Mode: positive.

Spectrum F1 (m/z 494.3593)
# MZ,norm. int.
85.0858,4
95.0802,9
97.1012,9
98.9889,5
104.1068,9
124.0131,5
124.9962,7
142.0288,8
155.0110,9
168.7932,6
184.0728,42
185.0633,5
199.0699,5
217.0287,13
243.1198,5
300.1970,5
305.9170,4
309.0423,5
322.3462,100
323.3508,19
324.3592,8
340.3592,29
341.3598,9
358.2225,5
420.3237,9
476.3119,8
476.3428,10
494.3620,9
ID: C25H53NO6P+; most likely C25H52NO6P as [M+H]+. No structure assigned. Confidence 0.93. RT = 5.3 min.
Peak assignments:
97.1012 = C7H13+
104.1068 = C5H14NO+
155.0110 = C3H8O5P+
184.0728 = C5H15NO4P+
322.3462 = C22H44N+
340.3592 = C22H46NO+
420.3237 = C22H47NO4P+ loss of C3H6O2
494.3620 = precursor

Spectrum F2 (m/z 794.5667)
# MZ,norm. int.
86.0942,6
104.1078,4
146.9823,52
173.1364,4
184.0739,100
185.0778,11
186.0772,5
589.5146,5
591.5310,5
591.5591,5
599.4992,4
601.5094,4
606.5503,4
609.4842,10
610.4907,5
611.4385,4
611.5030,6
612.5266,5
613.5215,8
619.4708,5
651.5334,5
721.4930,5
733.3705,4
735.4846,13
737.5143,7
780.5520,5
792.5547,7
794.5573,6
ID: C45H81NO8P+; most likely C45H80NO8P as [M+H]+. No structure assigned. Confidence 0.92. RT = 6.1 min.
Peak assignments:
104.1078 = C5H14NO+
184.0739 = C5H15NO4P+
591.5310 = C38H71O4+
599.4992 = C39H67O4+
619.4708 = C34H68O7P+
780.5520 = C44H79NO8P+ loss of CH2

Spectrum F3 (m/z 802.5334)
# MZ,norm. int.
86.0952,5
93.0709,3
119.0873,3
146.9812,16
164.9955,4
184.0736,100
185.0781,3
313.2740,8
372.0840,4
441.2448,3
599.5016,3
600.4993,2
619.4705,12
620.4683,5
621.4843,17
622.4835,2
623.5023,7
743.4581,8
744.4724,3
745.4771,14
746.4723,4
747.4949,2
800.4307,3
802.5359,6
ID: Composition C44H78NNaO8P+; not identified further. Confidence 0.94. RT = 6.4 min.
Peak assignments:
146.9812 = C2H5NaO4P+
313.2740 = C19H37O3+
743.4581 = C41H69NaO8P+ loss of C3H9N
745.4771 = C41H71NaO8P+ loss of C3H7N
802.5359 = precursor

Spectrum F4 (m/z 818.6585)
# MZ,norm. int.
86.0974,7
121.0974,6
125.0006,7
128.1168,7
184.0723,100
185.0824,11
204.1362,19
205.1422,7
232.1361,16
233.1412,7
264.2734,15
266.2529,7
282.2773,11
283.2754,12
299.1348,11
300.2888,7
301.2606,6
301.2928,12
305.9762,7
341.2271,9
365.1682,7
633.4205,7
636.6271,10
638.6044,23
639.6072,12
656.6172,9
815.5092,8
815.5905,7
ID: Fragments are those of a phosphatidylcholine. Mass fits PC 38:0, C46H92NO8P, as [M+H]+. RT = 6.5 min.
Peak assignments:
125.0006 = C2H6O4P+
184.0723 = C5H15NO4P+
185.0824 = C12H11NO+•
282.2773 = C18H36NO+
300.2888 = C18H38NO2+
341.2271 = C26H29+
636.6271 = C41H82NO3+
638.6044 = C40H80NO4+
639.6072 = C44H79O2+
656.6172 = C40H82NO5+

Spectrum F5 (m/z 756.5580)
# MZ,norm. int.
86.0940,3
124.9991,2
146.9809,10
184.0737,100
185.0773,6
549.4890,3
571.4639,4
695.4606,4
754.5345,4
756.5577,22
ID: C42H79NO8P+; most likely C42H78NO8P as [M+H]+. No structure assigned. Confidence 0.95. RT = 7.0 min.
Peak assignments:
184.0737 = C5H15NO4P+
756.5577 = precursor

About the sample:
Organism or sample type: Mus musculus
MS platform: impact
Sample: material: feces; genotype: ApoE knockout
Study: ApoE-Knockout Mice Hypoxia Antibiotics
MassIVE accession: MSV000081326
